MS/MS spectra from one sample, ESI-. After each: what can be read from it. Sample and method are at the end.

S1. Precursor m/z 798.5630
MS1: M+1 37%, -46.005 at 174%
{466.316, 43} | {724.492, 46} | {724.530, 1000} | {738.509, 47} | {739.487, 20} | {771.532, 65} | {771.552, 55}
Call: Ion formula C44H81NO9P-; adduct and structure open. Class: Glycerophospholipids. Confidence 0.97. tR 2.0 min. CE 30.

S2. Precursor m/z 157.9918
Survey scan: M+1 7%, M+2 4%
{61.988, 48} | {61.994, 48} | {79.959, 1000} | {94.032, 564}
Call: C5H4NO3S-; most likely C5H5NO3S as [M-H]-. No structure assigned. Class: Pyridines and derivatives. Confidence 0.99. tR 2.0 min. CE 30.
Structure candidates for C5H5NO3S [M-H]-, most likely first: pyridine-3-sulfonic acid, O=S(=O)(O)c1cccnc1, p=21% | pyridine-2-sulfonic acid, O=S(=O)(O)c1ccccn1, p=6% | pyridine-4-sulfonic acid, O=S(=O)(O)c1ccncc1, p=5% | other, p=68%

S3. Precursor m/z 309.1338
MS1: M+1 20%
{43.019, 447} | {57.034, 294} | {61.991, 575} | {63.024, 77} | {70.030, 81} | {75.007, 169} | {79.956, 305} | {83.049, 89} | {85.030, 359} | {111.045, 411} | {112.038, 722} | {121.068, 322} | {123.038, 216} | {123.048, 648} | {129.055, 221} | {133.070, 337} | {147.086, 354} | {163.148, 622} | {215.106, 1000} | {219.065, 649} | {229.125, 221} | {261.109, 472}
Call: Ion formula C16H21O6-; adduct and structure open. Confidence 0.95. tR 2.0 min. CE 30.

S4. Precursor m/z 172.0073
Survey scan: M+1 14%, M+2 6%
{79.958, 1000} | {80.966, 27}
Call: C6H6NO3S-; most likely C6H7NO3S as [M-H]-. No structure assigned. Confidence 0.98. tR 2.0 min. CE 30.
Structure candidates for C6H7NO3S [M-H]-, most likely first: Metanilic acid, Nc1cccc(S(=O)(=O)O)c1, p=31% | Sulfanilic acid, Nc1ccc(S(=O)(=O)O)cc1, p=17% | Aniline-2-sulfonic acid, Nc1ccccc1S(=O)(=O)O, p=11% | 7-azabicyclo[2.2.1]hepta-2,5-diene-2-sulfonic acid, O=S(=O)(O)C1=CC2C=CC1N2, p=3% | other, p=38%

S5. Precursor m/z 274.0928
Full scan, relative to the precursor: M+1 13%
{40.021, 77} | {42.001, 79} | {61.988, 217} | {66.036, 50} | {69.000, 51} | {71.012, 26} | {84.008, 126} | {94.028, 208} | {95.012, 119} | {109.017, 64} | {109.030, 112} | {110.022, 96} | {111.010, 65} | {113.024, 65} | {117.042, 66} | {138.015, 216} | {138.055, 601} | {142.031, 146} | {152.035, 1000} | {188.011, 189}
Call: Level 4: C11H16NO7-. tR 2.0 min. CE 30.

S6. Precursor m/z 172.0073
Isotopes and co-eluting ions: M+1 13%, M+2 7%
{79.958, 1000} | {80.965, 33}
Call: Ion formula C6H6NO3S-; adduct and structure open. Confidence 0.98. tR 2.0 min. CE 30.

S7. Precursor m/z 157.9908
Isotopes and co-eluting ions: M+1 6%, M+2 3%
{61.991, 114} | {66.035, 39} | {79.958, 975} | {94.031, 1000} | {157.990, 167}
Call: Ion formula C5H4NO3S-; adduct and structure open. Confidence 0.99. tR 2.1 min. CE 30.

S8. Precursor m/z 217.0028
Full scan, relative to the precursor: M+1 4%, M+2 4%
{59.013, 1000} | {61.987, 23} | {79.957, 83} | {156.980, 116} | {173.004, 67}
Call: Formula only (level 4): ion C5H5N4O4S-; adduct uncertain. tR 2.1 min. CE 30.

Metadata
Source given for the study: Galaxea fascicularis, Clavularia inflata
Acquired on: ABI Sciex 6600 TripleTOF
Run details: treatment: control (27 °C); time: 72 h; method: HILIC, negative mode; material: whole coral holobiont; chromatography: HILIC; ACQUITY UPLC BEH Amide (100 x 2.1mm,1.7um)
Study: Lineage-Specific Thermal Tolerance Mechanisms in Stony and Soft Corals: Insights from Photophysiology and Metabolomics
